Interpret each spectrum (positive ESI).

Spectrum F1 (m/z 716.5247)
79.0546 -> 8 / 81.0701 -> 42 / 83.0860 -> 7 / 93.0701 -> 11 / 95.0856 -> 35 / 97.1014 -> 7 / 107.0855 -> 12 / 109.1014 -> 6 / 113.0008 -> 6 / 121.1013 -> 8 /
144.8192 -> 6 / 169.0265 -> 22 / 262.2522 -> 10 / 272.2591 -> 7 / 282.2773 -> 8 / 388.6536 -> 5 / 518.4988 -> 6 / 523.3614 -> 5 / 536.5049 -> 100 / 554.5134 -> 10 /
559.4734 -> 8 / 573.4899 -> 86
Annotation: The ion is C39H75NO8P+. Confidence 0.92. Retention 386 s.
Peak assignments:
  79.0546 C6H7+
  81.0701 C6H9+
  83.0860 C6H11+
  93.0701 C7H9+
  95.0856 C7H11+
  97.1014 C7H13+
  107.0855 C8H11+
  109.1014 C8H13+
  113.0008 CH6O4P+
  121.1013 C9H13+
  169.0265 C4H10O5P+
  262.2522 C18H32N+
  272.2591 C16H34NO2+
  536.5049 C34H66NO3+
  554.5134 C34H68NO4+
  559.4734 C36H63O4+
  573.4899 C37H65O4+
Structure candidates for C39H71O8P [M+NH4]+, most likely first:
  CCC=CCC=CCC=CCCCCCCCC(=O)OC(COC(=O)CCCCCCCCCCCCCCC)COP(=O)(O)OCC: 0.12
  none of these: 0.88

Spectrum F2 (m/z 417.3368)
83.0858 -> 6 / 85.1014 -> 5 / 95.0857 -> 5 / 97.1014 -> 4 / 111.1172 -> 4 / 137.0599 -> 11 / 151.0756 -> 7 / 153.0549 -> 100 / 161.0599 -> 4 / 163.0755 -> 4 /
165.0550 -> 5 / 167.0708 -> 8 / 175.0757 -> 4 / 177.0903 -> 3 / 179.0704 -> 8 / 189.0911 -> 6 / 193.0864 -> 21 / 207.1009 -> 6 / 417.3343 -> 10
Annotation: The ion is C27H45O3+. Confidence 1.00. Retention 390 s.
Peak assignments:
  83.0858 C6H11+
  85.1014 C6H13+
  95.0857 C7H11+
  97.1014 C7H13+
  137.0599 C8H9O2+
  151.0756 C9H11O2+
  153.0549 C8H9O3+
  163.0755 C10H11O2+
  165.0550 C9H9O3+
  167.0708 C9H11O3+
  175.0757 C11H11O2+
  179.0704 C10H11O3+
  189.0911 C12H13O2+
  193.0864 C11H13O3+
  207.1009 C12H15O3+
  417.3343 C27H45O3+ (precursor)

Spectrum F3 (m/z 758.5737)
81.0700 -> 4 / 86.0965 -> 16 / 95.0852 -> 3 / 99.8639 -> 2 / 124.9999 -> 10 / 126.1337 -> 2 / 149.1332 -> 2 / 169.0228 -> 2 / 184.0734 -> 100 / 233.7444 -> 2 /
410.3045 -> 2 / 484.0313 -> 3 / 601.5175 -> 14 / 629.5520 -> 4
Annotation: PC 34:2, C42H80NO8P, [M+H]+; phosphatidylcholine by its class-specific fragments. Retention 410 s.
Peak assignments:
  86.0965 C5H12N+
  124.9999 C2H6O4P+
  184.0734 C5H15NO4P+
  601.5175 C39H69O4+
  629.5520 C41H73O4+

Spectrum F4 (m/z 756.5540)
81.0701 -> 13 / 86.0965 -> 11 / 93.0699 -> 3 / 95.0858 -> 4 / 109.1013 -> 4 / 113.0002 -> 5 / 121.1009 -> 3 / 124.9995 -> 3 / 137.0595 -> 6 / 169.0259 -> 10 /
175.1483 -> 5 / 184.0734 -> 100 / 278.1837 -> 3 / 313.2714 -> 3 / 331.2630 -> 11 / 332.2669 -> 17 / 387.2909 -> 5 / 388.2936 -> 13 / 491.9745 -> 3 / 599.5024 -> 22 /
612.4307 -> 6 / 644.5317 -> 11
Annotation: PC 34:3, C42H78NO8P, [M+H]+; phosphatidylcholine by its class-specific fragments. Retention 412 s.
Peak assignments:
  81.0701 C6H9+
  86.0965 C5H12N+
  113.0002 CH6O4P+
  137.0595 C8H9O2+
  169.0259 C4H10O5P+
  175.1483 C13H19+
  184.0734 C5H15NO4P+
  331.2630 C22H35O2+
  387.2909 C25H39O3+
  599.5024 C39H67O4+
  644.5317 C41H73O3P+•

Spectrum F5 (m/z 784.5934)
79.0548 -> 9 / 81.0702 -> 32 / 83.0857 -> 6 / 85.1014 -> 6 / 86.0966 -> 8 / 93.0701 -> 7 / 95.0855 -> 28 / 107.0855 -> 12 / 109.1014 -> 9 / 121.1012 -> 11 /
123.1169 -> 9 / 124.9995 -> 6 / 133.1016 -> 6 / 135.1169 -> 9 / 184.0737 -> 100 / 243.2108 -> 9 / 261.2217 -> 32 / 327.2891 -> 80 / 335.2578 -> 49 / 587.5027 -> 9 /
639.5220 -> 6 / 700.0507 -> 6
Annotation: Lipid: MGDG 17:0_18:3 (C44H78O10, [M+NH4]+). Retention 414 s.
Peak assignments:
  79.0548 C6H7+
  81.0702 C6H9+
  83.0857 C6H11+
  85.1014 C6H13+
  93.0701 C7H9+
  95.0855 C7H11+
  107.0855 C8H11+
  109.1014 C8H13+
  121.1012 C9H13+
  123.1169 C9H15+
  133.1016 C10H13+
  135.1169 C10H15+
  243.2108 C18H27+
  261.2217 C18H29O+
  327.2891 C20H39O3+
  335.2578 C21H35O3+
  587.5027 C38H67O4+
  639.5220 C38H71O7+

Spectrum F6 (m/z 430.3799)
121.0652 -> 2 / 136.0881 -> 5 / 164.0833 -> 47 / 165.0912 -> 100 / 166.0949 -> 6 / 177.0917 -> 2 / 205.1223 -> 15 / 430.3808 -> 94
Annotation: Unassigned. Retention 414 s.

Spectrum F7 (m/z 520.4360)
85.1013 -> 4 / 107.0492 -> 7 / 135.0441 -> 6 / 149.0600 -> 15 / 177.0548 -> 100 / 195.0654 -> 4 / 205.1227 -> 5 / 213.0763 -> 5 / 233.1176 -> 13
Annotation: Ion C32H58NO4+, likely [M+NH4]+ of C32H54O4; structure open. Confidence 0.93. Retention 415 s.
Peak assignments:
  85.1013 C6H13+
  107.0492 C7H7O+
  135.0441 C8H7O2+
  149.0600 C9H9O2+
  177.0548 C10H9O3+
  195.0654 C10H11O4+
  205.1227 C13H17O2+
  233.1176 C14H17O3+

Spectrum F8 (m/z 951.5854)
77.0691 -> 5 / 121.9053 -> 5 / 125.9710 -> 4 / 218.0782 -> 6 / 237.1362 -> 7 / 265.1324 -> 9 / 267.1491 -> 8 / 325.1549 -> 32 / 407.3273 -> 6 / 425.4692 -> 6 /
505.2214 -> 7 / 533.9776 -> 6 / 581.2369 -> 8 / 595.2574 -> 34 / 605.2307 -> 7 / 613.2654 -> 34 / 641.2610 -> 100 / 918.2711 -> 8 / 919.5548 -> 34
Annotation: Not annotated. Retention 425 s.

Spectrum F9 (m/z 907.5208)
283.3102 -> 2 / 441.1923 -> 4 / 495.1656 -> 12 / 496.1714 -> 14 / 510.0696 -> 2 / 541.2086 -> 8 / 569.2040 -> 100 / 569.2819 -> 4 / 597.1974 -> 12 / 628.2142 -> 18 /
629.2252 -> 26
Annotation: Unassigned. Retention 426 s.

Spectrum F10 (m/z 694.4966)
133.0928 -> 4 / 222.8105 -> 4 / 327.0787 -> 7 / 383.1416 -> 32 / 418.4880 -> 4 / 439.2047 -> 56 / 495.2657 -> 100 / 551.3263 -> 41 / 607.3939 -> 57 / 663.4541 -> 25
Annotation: Unknown. Retention 457 s.

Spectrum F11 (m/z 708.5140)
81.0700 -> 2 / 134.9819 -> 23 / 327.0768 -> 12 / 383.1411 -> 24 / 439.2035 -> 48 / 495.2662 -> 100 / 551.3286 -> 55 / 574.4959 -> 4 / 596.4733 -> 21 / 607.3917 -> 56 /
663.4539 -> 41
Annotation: No confident match or formula. Retention 458 s.

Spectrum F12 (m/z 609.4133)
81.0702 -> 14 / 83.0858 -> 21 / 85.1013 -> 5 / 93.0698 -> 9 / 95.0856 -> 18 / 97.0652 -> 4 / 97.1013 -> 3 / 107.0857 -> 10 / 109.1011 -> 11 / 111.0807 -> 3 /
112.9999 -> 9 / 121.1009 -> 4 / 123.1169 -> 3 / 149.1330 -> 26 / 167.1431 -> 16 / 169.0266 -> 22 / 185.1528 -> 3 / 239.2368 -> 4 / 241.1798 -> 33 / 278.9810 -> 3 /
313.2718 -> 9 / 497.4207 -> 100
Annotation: Ion C31H62O9P+, likely [M+H]+ of C31H61O9P; structure open. Likely class: Glycerophospholipids. Confidence 0.93. Retention 460 s.
Peak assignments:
  81.0702 C6H9+
  83.0858 C6H11+
  85.1013 C6H13+
  93.0698 C7H9+
  95.0856 C7H11+
  107.0857 C8H11+
  109.1011 C8H13+
  112.9999 CH6O4P+
  149.1330 C11H17+
  167.1431 C11H19O+
  169.0266 C4H10O5P+
  239.2368 C16H31O+
  241.1798 C14H25O3+
  497.4207 C30H57O5+
Structure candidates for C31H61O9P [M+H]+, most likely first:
  CCCCCCCCCCCCCCCC(=O)OCC(COP(=O)(O)OC)OC(=O)CCCCCCCCCCO (in silico): 0.16
  CCCCCCCCCCCCCCCC(=O)OC(COC(=O)CCCCCCCCCCO)COP(=O)(O)OC (in silico): 0.03
  none of these: 0.81

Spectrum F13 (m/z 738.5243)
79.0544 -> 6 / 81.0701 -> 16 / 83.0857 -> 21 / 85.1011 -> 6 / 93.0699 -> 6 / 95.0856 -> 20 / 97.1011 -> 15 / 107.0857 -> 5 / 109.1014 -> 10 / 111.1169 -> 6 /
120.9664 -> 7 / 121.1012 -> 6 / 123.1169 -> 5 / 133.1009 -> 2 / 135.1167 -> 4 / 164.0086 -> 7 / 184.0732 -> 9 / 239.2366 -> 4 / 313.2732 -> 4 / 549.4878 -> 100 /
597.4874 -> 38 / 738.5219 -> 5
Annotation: Ion C38H77NO10P+, likely [M+NH4]+ of C38H73O10P; structure open. Confidence 0.92. Retention 462 s.
Peak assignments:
  79.0544 C6H7+
  81.0701 C6H9+
  83.0857 C6H11+
  85.1011 C6H13+
  93.0699 C7H9+
  95.0856 C7H11+
  97.1011 C7H13+
  107.0857 C8H11+
  109.1014 C8H13+
  111.1169 C8H15+
  121.1012 C9H13+
  123.1169 C9H15+
  184.0732 C5H15NO4P+
  549.4878 C35H65O4+
  597.4874 C32H70O7P+
  738.5219 C38H77NO10P+ (precursor)

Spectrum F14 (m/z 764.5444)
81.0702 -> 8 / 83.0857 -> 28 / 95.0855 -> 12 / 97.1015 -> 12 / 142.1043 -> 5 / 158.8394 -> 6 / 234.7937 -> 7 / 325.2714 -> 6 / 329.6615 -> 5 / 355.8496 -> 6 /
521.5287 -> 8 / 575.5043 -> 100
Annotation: [M+NH4]+ of PG 34:2, C40H75O10P (rule-based lipid annotation). Retention 465 s.
Peak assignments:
  81.0702 C6H9+
  83.0857 C6H11+
  95.0855 C7H11+
  97.1015 C7H13+
  521.5287 C35H69O2+
  575.5043 C37H67O4+

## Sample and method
Source: Cucumis melo (melon)
Acquired on: Q Exactive
Run details: treatment: Bacillus subtilis 3610 alone; time: 5 days; material: leaves
Project: bacterized leaves
Accession: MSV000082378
